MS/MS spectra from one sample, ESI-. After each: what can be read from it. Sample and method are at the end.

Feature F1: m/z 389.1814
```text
- 57.0346:4 C3H5O-
- 59.0138:100 C2H3O2-
- 65.9083:4
- 273.0023:4
- 350.0714:4
```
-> The ion is C18H29O9-. (p = 0.95). Elutes at 14.7 min. Collision energy 30.

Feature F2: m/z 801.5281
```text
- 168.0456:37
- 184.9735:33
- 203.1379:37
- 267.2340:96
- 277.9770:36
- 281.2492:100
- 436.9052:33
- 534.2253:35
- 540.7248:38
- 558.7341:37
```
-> No confident match or formula. Elutes at 14.7 min. Collision energy 30.

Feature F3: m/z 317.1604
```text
- 51.9165:17
- 57.0346:34 C3H5O-
- 59.0137:100 C2H3O2-
- 82.0588:15
- 87.0085:24 C3H3O3-
- 97.0655:15 C6H9O-
- 99.0454:59 C5H7O2-
- 113.0610:28 C6H9O2-
- 120.1395:16
- 317.1599:32 C15H25O7- (precursor)
```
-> The ion is C15H25O7-. (p = 0.92). Elutes at 14.8 min. Collision energy 30.

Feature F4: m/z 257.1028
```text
- 57.0347:43 C3H5O-
- 59.0139:35 C2H3O2- loss of C10H14O4
- 70.9863:31
- 87.0090:48 C3H3O3- loss of C9H14O3
- 107.1034:35
- 115.0396:34 C5H7O3- loss of C7H10O3
- 153.0928:57 C9H13O2- loss of C3H4O4
- 161.1560:34
- 197.0824:28 C10H13O4- loss of C2H4O2
- 257.1036:100 C12H17O6- (precursor)
```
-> The ion is C12H17O6-. (p = 0.99). Elutes at 14.8 min. Collision energy 30.

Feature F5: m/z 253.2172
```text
- 76.8949:9
- 103.9949:10
- 164.9555:10
- 171.1039:18
- 209.1551:61 C13H21O2- loss of C3H8
- 253.2170:100 C16H29O2- (precursor)
```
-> The ion is C16H29O2-. May be an in-source fragment. (p = 0.98). Elutes at 14.7 min. Collision energy 30.

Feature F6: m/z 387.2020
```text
- 59.0138:100 C2H3O2-
- 87.0087:16 C3H3O3-
- 97.0667:18 C6H9O-
- 143.0714:24 C7H11O3-
- 233.0712:15
- 339.1669:14
- 387.2035:48 C19H31O8- (precursor)
```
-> The ion is C19H31O8-. (p = 0.99). Elutes at 14.7 min. Collision energy 30.

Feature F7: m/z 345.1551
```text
- 57.0344:16 C3H5O-
- 59.0139:100 C2H3O2-
- 87.0089:20 C3H3O3-
- 99.0448:18 C5H7O2-
- 113.0606:29 C6H9O2-
- 113.9899:14
- 118.9790:13
- 286.2269:13
- 345.1567:42 C16H25O8- (precursor)
```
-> The ion is C16H25O8-. (p = 0.97). Elutes at 14.7 min. Collision energy 30.

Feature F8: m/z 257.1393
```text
- 57.0346:36 C3H5O-
- 59.0138:39 C2H3O2- loss of C11H18O3
- 87.0088:70 C3H3O3- loss of C10H18O2
- 97.0662:43 C6H9O- loss of C7H12O4
- 137.0614:45 C8H9O2- loss of C5H12O3
- 153.0924:63 C9H13O2- loss of C4H8O3
- 155.0718:32 C8H11O3- loss of C5H10O2
- 197.0824:26 C10H13O4- loss of C3H8O
- 257.1408:100 C13H21O5- (precursor)
```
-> The ion is C13H21O5-. (p = 1.00). Elutes at 14.7 min. Collision energy 30.

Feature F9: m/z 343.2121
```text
- 57.0345:28 C3H5O-
- 59.0139:100 C2H3O2-
- 87.0091:36 C3H3O3-
- 113.0613:23 C6H9O2-
```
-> The ion is C18H31O6-. (p = 0.99). Elutes at 14.7 min. Collision energy 30.

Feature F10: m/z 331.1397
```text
- 59.0138:100 C2H3O2-
- 85.0936:6
- 87.0088:15 C3H3O3-
- 143.0716:7 C7H11O3- loss of C8H12O5
- 270.7997:7
- 271.1187:18 C13H19O6- loss of C2H4O2
```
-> The ion is C15H23O8-. (p = 0.99). Elutes at 14.7 min. Collision energy 30.

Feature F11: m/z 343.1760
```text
- 59.0137:100 C2H3O2-
- 80.9346:20
- 87.0091:33 C3H3O3-
- 219.8669:20
- 283.2671:30
```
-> The ion is C17H27O7-. (p = 0.94). Elutes at 14.7 min. Collision energy 30.

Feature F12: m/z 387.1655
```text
- 59.0138:100 C2H3O2-
- 87.0089:22 C3H3O3-
- 97.0666:19 C6H9O-
- 348.7991:17
```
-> The ion is C18H27O9-. (p = 0.98). Elutes at 14.7 min. Collision energy 30.

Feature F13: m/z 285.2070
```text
- 58.9604:14
- 59.0138:65 C2H3O2-
- 87.0086:23 C3H3O3- loss of C13H26O
- 89.9150:13
- 285.2067:100 C16H29O4- (precursor)
```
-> The ion is C16H29O4-. (p = 0.96). Elutes at 14.7 min. Collision energy 30.

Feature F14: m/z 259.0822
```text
- 57.0347:19 C3H5O-
- 59.0139:49 C2H3O2-
- 87.0086:100 C3H3O3- loss of C8H12O4
- 99.0453:20 C5H7O2- loss of C6H8O5
- 259.0843:30 C11H15O7- (precursor)
```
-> The ion is C11H15O7-. (p = 0.99). Elutes at 14.7 min. Collision energy 30.

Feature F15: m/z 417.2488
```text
- 56.0496:7
- 59.0138:100 C2H3O2-
- 87.0091:9 C3H3O3-
- 143.0710:10 C7H11O3-
- 200.8613:8
- 236.0732:7
```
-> The ion is C21H37O8-. (p = 0.99). Elutes at 14.7 min. Collision energy 30.

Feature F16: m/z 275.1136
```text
- 59.0139:100 C2H3O2-
- 86.8798:38
- 115.9913:35
- 143.0712:54 C7H11O3- loss of C5H8O4
```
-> The ion is C12H19O7-. (p = 0.91). Elutes at 14.7 min. Collision energy 30.

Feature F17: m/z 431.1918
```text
- 57.0347:19 C3H5O-
- 59.0136:100 C2H3O2-
- 87.0088:19 C3H3O3-
- 97.0651:19 C6H9O-
- 105.8539:19
- 139.0768:21 C8H11O2-
- 281.0107:21
```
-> The ion is C20H31O10-. (p = 0.95). Elutes at 14.7 min. Collision energy 30.

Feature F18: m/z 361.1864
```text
- 57.0347:18 C3H5O-
- 59.0138:100 C2H3O2-
- 113.0611:25 C6H9O2-
- 163.8917:17
- 206.8506:20
```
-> The ion is C17H29O8-. (p = 0.95). Elutes at 14.7 min. Collision energy 30.

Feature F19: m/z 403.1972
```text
- 57.0345:22 C3H5O-
- 59.0137:100 C2H3O2-
- 73.0300:26 C3H5O2-
- 97.0663:31 C6H9O-
- 99.0454:19 C5H7O2-
- 113.0608:33 C6H9O2-
- 116.0488:18
```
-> The ion is C19H31O9-. (p = 0.99). Elutes at 14.7 min. Collision energy 30.

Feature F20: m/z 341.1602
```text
- 59.0139:100 C2H3O2-
- 87.0091:73 C3H3O3-
- 169.0868:60 C9H13O3- loss of C8H12O4
```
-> The ion is C17H25O7-. (p = 0.93). Elutes at 14.7 min. Collision energy 30.

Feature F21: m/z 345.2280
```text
- 57.0346:17 C3H5O-
- 59.0138:100 C2H3O2-
- 113.0602:16 C6H9O2-
- 299.1866:11 C16H27O5- loss of C2H6O
```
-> The ion is C18H33O6-. (p = 0.94). Elutes at 14.7 min. Collision energy 30.

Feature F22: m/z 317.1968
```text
- 57.0346:35 C3H5O-
- 59.0137:100 C2H3O2-
- 73.0295:16 C3H5O2-
- 87.0086:31 C3H3O3-
- 97.0659:17 C6H9O-
- 99.0453:60 C5H7O2-
- 113.0611:17 C6H9O2-
- 287.3188:14
- 317.1999:19 C16H29O6- (precursor)
```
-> The ion is C16H29O6-. (p = 0.98). Elutes at 14.7 min. Collision energy 30.

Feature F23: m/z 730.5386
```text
- 140.0119:4 C2H7NO4P-
- 269.2486:35 C17H33O2-
- 270.2524:3
- 281.2486:100 C18H33O2-
- 282.2524:7
- 466.2932:4 C22H45NO7P-
- 730.5409:8 C40H77NO8P- (precursor)
```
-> phosphatidylethanolamine; PE 17:0_18:1; C40H78NO8P; [M-H]-. Double-bond positions are not determined. Elutes at 14.7 min. Collision energy 30.

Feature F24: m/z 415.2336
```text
- 59.0139:100 C2H3O2-
- 87.0091:24 C3H3O3-
- 143.0715:30 C7H11O3-
- 214.1353:15
```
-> The ion is C21H35O8-. (p = 0.98). Elutes at 14.7 min. Collision energy 30.

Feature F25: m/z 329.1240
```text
- 59.0137:100 C2H3O2-
- 87.0087:32 C3H3O3-
- 99.0453:15 C5H7O2-
- 112.8736:16
- 255.8355:15
```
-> The ion is C15H21O8-. (p = 0.95). Elutes at 14.7 min. Collision energy 30.

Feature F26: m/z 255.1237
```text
- 87.0087:74 C3H3O3- loss of C10H16O2
- 193.1225:65 C12H17O2- loss of CH2O3
- 211.1341:66 C12H19O3- loss of CO2
- 223.8550:57
- 255.1236:100 C13H19O5- (precursor)
```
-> The ion is C13H19O5-. (p = 0.93). Elutes at 14.7 min. Collision energy 30.
Candidates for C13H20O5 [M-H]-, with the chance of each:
2-(4-hydroxycyclohexyl)-3-propan-2-ylbut-2-enedioic acid, CC(C)C(C(=O)O)=C(C(=O)O)C1CCC(O)CC1 (0.26)
4-(7-hydroxyheptylidene)-2-methylpent-2-enedioic acid, CC(=CC(=CCCCCCCO)C(=O)O)C(=O)O (0.04)
not listed (0.70)

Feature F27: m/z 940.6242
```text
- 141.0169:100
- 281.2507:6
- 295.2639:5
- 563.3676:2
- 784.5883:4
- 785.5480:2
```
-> Not annotated. Elutes at 14.7 min. Collision energy 30.

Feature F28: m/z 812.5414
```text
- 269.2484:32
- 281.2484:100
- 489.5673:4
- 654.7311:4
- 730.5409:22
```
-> Unknown. Elutes at 14.7 min. Collision energy 30.

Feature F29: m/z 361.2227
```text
- 59.0138:100 C2H3O2-
- 68.9209:16
- 73.0294:20 C3H5O2-
- 99.0452:19 C5H7O2-
- 128.0176:15
- 141.9187:14
- 221.2395:20
```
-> The ion is C18H33O7-. (p = 0.99). Elutes at 14.7 min. Collision energy 30.

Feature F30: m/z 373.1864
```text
- 59.0138:100 C2H3O2-
- 61.9597:17
- 87.0087:19 C3H3O3-
- 95.0502:19 C6H7O-
- 99.0442:15 C5H7O2-
- 108.0889:15
- 113.0608:19 C6H9O2-
- 185.0822:14 C9H13O4- loss of C9H16O4
- 279.9036:15
- 313.1674:17
```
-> The ion is C18H29O8-. (p = 0.98). Elutes at 14.7 min. Collision energy 30.

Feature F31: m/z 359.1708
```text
- 59.0138:100 C2H3O2-
- 87.0089:19 C3H3O3-
- 87.0450:10 C4H7O2-
- 99.0455:13 C5H7O2-
- 117.1243:11
- 208.9064:10
```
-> The ion is C17H27O8-. (p = 0.97). Elutes at 14.7 min. Collision energy 30.

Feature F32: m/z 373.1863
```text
- 57.0349:16 C3H5O-
- 59.0138:100 C2H3O2-
- 99.0455:15 C5H7O2-
- 219.9612:12
```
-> The ion is C18H29O8-. (p = 0.99). Elutes at 14.8 min. Collision energy 30.

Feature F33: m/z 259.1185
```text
- 59.0136:72 C2H3O2-
- 73.0291:18 C3H5O2- loss of C9H14O4
- 87.0085:100 C3H3O3- loss of C9H16O3
- 97.0662:21 C6H9O- loss of C6H10O5
- 99.0454:21 C5H7O2- loss of C7H12O4
- 111.0817:17 C7H11O- loss of C5H8O5
- 113.0610:19 C6H9O2- loss of C6H10O4
- 127.0394:13 C6H7O3- loss of C6H12O3
- 143.0722:19 C7H11O3- loss of C5H8O3
- 259.1192:98 C12H19O6- (precursor)
```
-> The ion is C12H19O6-. (p = 1.00). Elutes at 14.7 min. Collision energy 30.

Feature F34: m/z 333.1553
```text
- 57.0347:22 C3H5O-
- 59.0139:100 C2H3O2-
- 87.0084:21 C3H3O3-
- 113.0607:32 C6H9O2-
- 273.1327:23
```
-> The ion is C15H25O8-. (p = 0.98). Elutes at 14.7 min. Collision energy 30.

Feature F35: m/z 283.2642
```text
- 57.0345:1 C3H5O-
- 59.0138:1 C2H3O2-
- 83.0502:1 C5H7O-
- 99.0448:1 C5H7O2- loss of C13H28
- 239.1652:1
- 283.2642:100 C18H35O2- (precursor)
```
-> The ion is C18H35O2-. Class: Fatty Acyls. May be an in-source fragment. (p = 1.00). Elutes at 14.7 min. Collision energy 30.

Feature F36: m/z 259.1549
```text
- 57.0344:16 C3H5O-
- 59.0138:52 C2H3O2-
- 73.0292:19 C3H5O2- loss of C10H18O3
- 87.0087:100 C3H3O3- loss of C10H20O2
- 97.0659:16 C6H9O- loss of C7H14O4
- 99.0456:21 C5H7O2- loss of C8H16O3
- 111.0815:15 C7H11O- loss of C6H12O4
- 143.0717:14 C7H11O3- loss of C6H12O2
- 236.7358:13
- 259.1562:64 C13H23O5- (precursor)
```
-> The ion is C13H23O5-. (p = 1.00). Elutes at 14.7 min. Collision energy 30.

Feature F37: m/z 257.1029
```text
- 87.0087:69 C3H3O3- loss of C9H14O3
- 97.0659:41 C6H9O- loss of C6H8O5
- 135.1128:24
- 137.0617:37 C8H9O2- loss of C4H8O4
- 153.0932:47
- 257.1039:100 C12H17O6- (precursor)
```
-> The ion is C12H17O6-. (p = 0.91). Elutes at 14.7 min. Collision energy 30.

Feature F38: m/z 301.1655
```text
- 57.0346:25 C3H5O-
- 58.0507:16
- 59.0138:100 C2H3O2-
- 71.9693:13
- 87.0093:18 C3H3O3-
- 121.0297:17 C7H5O2- loss of C8H20O4
- 230.9306:17
- 239.1995:15
- 283.1891:18
- 301.1660:24 C15H25O6- (precursor)
```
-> The ion is C15H25O6-. (p = 0.99). Elutes at 14.7 min. Collision energy 30.

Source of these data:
Organism: Caenorhabditis elegans
Acquired on: Thermo Orbitrap ID-X Tribrid
This injection: material: whole worms (day 1 adults); method: negative mode lipidomics, C18; genotype: osm-8(dr170) mutant; medium: NGM plates with OP50, 51 mM NaCl; time: day 1 adult; chromatography: Reversed phase; Thermo Accucore Vanquish C18+ UHPLC (100 x 2.1mm, 1.5um)
Project: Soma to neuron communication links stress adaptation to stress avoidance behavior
